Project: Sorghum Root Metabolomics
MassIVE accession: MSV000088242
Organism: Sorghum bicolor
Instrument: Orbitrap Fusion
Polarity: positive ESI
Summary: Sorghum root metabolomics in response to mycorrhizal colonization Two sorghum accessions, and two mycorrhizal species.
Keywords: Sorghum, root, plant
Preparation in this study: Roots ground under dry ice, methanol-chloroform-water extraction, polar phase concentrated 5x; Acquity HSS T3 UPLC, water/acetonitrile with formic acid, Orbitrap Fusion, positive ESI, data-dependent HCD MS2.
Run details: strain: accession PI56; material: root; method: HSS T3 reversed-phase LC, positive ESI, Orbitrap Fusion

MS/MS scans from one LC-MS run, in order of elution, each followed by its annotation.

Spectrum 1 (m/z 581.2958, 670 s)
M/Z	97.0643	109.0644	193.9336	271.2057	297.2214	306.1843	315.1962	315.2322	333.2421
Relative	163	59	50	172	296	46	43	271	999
label	C6H9O+	C7H9O+	-	C19H27O+	C21H29O+	-	-	-	C21H33O3+
Annotation: Likely formula C30H44O11 ([M+H]+, ion C30H45O11+). Class: Steroids and steroid derivatives. Estimated probability 0.94.
Possible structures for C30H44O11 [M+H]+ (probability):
- CC(OC1OC(COC(=O)CC(=O)O)C(O)C(O)C1O)C1(O)CCC2C3CCC4=CC(=O)CCC4(C)C3CCC21C (in silico): 14%
- other: 86%

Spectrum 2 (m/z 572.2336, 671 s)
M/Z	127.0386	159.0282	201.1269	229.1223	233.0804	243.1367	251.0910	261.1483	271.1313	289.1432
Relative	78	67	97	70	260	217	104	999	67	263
label	C6H7O3+	C6H7O5+	C14H17O+	C15H17O2+	C13H13O4+	C16H19O2+	C13H15O5+	C16H21O3+	C17H19O3+	C17H21O4+
Annotation: Likely formula C26H34O13 ([M+NH4]+, ion C26H38NO13+). Estimated probability 0.82.

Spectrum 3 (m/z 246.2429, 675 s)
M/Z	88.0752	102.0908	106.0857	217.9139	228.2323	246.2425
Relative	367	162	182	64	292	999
label	-	-	-	-	C14H30NO+ (loss of H2O)	C14H32NO2+ (precursor)
Annotation: Composition C14H32NO2+; not identified further. Estimated probability 1.00.

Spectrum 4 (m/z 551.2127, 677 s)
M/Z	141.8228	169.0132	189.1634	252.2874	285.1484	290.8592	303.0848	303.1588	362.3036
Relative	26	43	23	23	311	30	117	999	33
label	-	C7H5O5+	-	-	C18H21O3+	-	C16H15O6+	C18H23O4+	-
Annotation: Composition C27H35O12+; not identified further. Estimated probability 0.96.

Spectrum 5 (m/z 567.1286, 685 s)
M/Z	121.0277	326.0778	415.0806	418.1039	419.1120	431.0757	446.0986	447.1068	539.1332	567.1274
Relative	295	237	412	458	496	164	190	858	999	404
label	C7H5O2+	C18H14O6+•	C24H15O7+	C24H18O7+•	C24H19O7+	C24H15O8+	C25H18O8+•	C25H19O8+	C31H23O9+ (loss of CO)	C32H23O10+ (precursor)
Annotation: Likely formula C32H22O10 ([M+H]+, ion C32H23O10+). Estimated probability 0.76.

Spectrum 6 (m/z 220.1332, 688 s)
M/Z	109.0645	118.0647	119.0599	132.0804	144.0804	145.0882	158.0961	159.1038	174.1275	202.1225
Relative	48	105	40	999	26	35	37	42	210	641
label	C7H9O+	C8H8N+	-	C9H10N+ (loss of C4H8O2)	-	-	-	-	C12H16N+ (loss of CH2O2)	C13H16NO+ (loss of H2O)
Annotation: Likely formula C13H17NO2 ([M+H]+, ion C13H18NO2+). Estimated probability 0.99.

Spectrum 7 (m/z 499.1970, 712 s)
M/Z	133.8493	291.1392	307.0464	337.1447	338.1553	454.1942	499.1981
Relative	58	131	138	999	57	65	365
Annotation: Not annotated.

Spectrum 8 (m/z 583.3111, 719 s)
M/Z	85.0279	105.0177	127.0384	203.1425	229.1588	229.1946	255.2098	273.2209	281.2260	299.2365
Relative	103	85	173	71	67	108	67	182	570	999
label	C4H5O2+	C3H5O4+	C6H7O3+	C14H19O+	C16H21O+	C17H25+	C19H27+	C19H29O+	C21H29+	C21H31O+
Annotation: Composition C30H47O11+; not identified further. Class: Steroids and steroid derivatives. Estimated probability 0.99.

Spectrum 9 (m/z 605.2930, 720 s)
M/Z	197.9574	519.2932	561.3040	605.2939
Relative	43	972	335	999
label	-	C29H43O8+ (loss of CH3NaO3)	-	C30H46NaO11+ (precursor)
Annotation: Composition C30H46NaO11+; not identified further. Estimated probability 0.92.

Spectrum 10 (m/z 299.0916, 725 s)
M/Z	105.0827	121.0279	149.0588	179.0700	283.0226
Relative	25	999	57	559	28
label	-	C7H5O2+	C9H9O2+	C10H11O3+	-
Annotation: Composition C17H15O5+; not identified further. Estimated probability 0.99.

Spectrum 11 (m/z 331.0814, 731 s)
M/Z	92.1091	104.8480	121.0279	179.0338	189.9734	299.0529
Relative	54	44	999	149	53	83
label	-	-	C7H5O2+	C9H7O4+	-	-
Annotation: Composition C17H15O7+; not identified further. Estimated probability 1.00.

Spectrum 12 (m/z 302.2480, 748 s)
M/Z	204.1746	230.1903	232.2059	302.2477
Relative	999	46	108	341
label	C14H22N+ (loss of C6H10O)	C16H24N+ (loss of C4H8O)	C16H26N+ (loss of C4H6O)	C20H32NO+ (precursor)
Annotation: Composition C20H32NO+; not identified further. Estimated probability 1.00.

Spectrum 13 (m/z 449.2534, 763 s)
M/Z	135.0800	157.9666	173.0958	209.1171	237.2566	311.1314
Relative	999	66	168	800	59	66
label	C9H11O+	-	C12H13O+	C12H17O3+	C17H33+	-
Annotation: Likely formula C25H36O7 ([M+H]+, ion C25H37O7+). Class: Benzene and substituted derivatives. Estimated probability 0.96.
Possible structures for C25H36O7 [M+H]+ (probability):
- CC(C)(c1ccc(OCC(O)CO)cc1)c1ccc(OCC(O)COCCCCO)cc1 (in silico): 11%
- other: 89%

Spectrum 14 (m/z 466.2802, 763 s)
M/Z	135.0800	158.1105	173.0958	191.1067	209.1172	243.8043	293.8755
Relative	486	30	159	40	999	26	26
label	C9H11O+	-	C12H13O+	C12H15O2+	C12H17O3+	-	-
Annotation: Likely formula C25H36O7 ([M+NH4]+, ion C25H40NO7+). Class: Benzene and substituted derivatives. Estimated probability 0.99.

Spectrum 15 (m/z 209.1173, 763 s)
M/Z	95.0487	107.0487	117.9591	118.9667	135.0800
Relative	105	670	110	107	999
label	C6H7O+	C7H7O+	-	-	C9H11O+ (loss of C3H6O2)
Annotation: Likely formula C12H16O3 ([M+H]+, ion C12H17O3+). Estimated probability 0.90.
Possible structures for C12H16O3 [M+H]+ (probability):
- 2,2-diethoxy-1-phenylethanone, CCOC(OCC)C(=O)c1ccccc1: 7%
- methyl 3-(4-ethoxyphenyl)propanoate, CCOc1ccc(CCC(=O)OC)cc1 (in silico): 6%
- ethyl 2-(4-ethoxyphenyl)acetate, CCOC(=O)Cc1ccc(OCC)cc1: 3%
- other: 84%

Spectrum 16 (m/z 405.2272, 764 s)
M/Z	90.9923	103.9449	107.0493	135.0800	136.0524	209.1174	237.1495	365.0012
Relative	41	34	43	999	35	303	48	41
label	-	-	C7H7O+	C9H11O+	-	C12H17O3+	-	-
Annotation: Likely formula C23H32O6 ([M+H]+, ion C23H33O6+). Class: Benzene and substituted derivatives. Estimated probability 0.99.
Possible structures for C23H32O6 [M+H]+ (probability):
- CCOCC(O)COc1ccc(C(C)(C)c2ccc(OCC(O)CO)cc2)cc1: 48%
- COCC(COc1ccc(C(C)(C)c2ccc(OCC(O)CO)cc2)cc1)OC (in silico): 3%
- other: 49%

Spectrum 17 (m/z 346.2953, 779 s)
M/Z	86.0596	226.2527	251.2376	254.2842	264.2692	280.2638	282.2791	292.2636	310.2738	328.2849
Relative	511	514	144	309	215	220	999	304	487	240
label	C4H8NO+	C15H32N+	-	C17H36N+ (loss of C2H4O4)	-	-	C18H36NO+ (loss of CH2O2 + H2O)	C19H34NO+ (loss of 3 H2O)	C19H36NO2+ (loss of 2 H2O)	-
Annotation: Likely formula C19H39NO4 ([M+H]+, ion C19H40NO4+). Estimated probability 0.97.
Possible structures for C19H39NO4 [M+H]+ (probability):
- CCCCCCCCCCCCCC(O)C1NC(CO)C(O)C1O: 41%
- 2-(hydroxymethyl)-1-tridecylpiperidine-3,4,5-triol, CCCCCCCCCCCCCN1CC(O)C(O)C(O)C1CO: 5%
- batzellaside C, CCCCCCCCCCCC(O)CC1CC(O)C(O)C(CO)N1: 4%
- CCCCCCCCCCCCC(O)C1C(O)C(O)C(CO)N1C (in silico): 3%
- other: 47%

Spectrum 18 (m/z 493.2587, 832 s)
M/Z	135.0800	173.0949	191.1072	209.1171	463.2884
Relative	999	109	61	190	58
label	C9H11O+	C12H13O+	-	C12H17O3+	-
Annotation: Likely formula C30H36O6 ([M+H]+, ion C30H37O6+). Class: Benzene and substituted derivatives. Estimated probability 0.92.
Possible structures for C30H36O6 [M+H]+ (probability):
- C=C(C)c1ccc(OCC(O)COc2ccc(C(C)(C)c3ccc(OCC(O)CO)cc3)cc2)cc1 (in silico): 18%
- other: 82%

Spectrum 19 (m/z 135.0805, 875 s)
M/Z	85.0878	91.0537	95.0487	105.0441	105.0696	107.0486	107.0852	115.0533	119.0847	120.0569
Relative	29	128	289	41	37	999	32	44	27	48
label	-	C7H7+ (loss of C2H4O)	C6H7O+ (loss of C3H4)	-	-	C7H7O+ (loss of C2H4)	-	-	-	-
Annotation: Composition C9H11O+; not identified further. Class: Phenol ethers. Estimated probability 1.00.

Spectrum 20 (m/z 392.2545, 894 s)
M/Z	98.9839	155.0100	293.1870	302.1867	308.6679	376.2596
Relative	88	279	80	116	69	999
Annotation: No confident match or formula.

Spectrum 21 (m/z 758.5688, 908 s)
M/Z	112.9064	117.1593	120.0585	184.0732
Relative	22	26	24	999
label	-	-	-	C5H15NO4P+
Annotation: Likely formula C42H80NO8P ([M+H]+, ion C42H81NO8P+). Class: Glycerophospholipids. Estimated probability 0.98.

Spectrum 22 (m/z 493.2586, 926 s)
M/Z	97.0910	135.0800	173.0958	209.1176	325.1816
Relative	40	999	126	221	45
label	-	C9H11O+	C12H13O+	C12H17O3+	-
Annotation: Likely formula C30H36O6 ([M+H]+, ion C30H37O6+). Class: Benzene and substituted derivatives. Estimated probability 0.93.
Possible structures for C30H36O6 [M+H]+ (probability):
- C=C(C)c1ccc(OCC(O)COc2ccc(C(C)(C)c3ccc(OCC(O)CO)cc3)cc2)cc1 (in silico): 18%
- other: 82%

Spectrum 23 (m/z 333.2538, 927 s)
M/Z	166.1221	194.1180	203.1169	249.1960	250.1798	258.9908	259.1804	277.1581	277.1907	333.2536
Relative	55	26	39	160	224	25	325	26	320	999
label	C10H16NO+	-	C12H15N2O+	C15H25N2O+ (loss of C5H8O)	C15H24NO2+ (loss of C5H9N)	-	C16H23N2O+ (loss of C4H10O)	-	C16H25N2O2+ (loss of C4H8)	C20H33N2O2+ (precursor)
Annotation: Likely formula C20H32N2O2 ([M+H]+, ion C20H33N2O2+). Class: Benzene and substituted derivatives. Estimated probability 0.98.
Possible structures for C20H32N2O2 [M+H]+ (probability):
- CC(C)(C)C(=O)Nc1cc(NC(=O)C(C)(C)C)cc(C(C)(C)C)c1 (in silico): 20%
- other: 80%

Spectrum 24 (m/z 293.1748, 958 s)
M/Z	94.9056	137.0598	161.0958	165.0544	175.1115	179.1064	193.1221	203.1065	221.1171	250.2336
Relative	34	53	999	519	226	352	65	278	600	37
label	-	C8H9O2+	C11H13O+	C9H9O3+	C12H15O+	C11H15O2+	C12H17O2+	C13H15O2+ (loss of C4H10O2)	C13H17O3+ (loss of C4H8O)	-
Annotation: Composition C17H25O4+; not identified further. Estimated probability 0.97.

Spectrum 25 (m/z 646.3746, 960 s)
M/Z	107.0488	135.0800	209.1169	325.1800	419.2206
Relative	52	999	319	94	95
label	C7H7O+	C9H11O+	C12H17O3+	-	C27H31O4+
Annotation: Likely formula C39H48O7 ([M+NH4]+, ion C39H52NO7+). Class: Benzene and substituted derivatives. Estimated probability 0.95.
Possible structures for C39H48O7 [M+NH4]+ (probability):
- CC(C)OCC(O)COc1ccc(C(C)(C)c2ccc(OCC(O)COc3ccc(C(C)(C)c4ccc(O)cc4)cc3)cc2)cc1 (in silico): 14%
- CC(C)Oc1ccc(C(C)(C)c2ccc(OCC(O)COc3ccc(C(C)(C)c4ccc(OCC(O)CO)cc4)cc3)cc2)cc1 (in silico): 4%
- other: 82%

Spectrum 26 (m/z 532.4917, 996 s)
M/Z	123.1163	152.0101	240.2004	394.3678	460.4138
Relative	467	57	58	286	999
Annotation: No confident match or formula.

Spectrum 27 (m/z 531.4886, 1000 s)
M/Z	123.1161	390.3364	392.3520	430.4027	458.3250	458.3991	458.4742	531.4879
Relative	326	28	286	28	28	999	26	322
label	C9H15+	-	C25H46NO2+	-	-	C30H52NO2+ (loss of C4H11N)	-	C34H63N2O2+ (precursor)
Annotation: Ion C34H63N2O2+; neutral C34H62N2O2, RDBE 5; structure open.

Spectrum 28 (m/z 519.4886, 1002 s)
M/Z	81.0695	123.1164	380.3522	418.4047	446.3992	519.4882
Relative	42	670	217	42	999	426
label	C6H9+	C9H15+	C24H46NO2+	-	C29H52NO2+ (loss of C4H11N)	C33H63N2O2+ (precursor)
Annotation: Best ion formula, uncertain: C33H63N2O2+. Estimated probability 0.79.
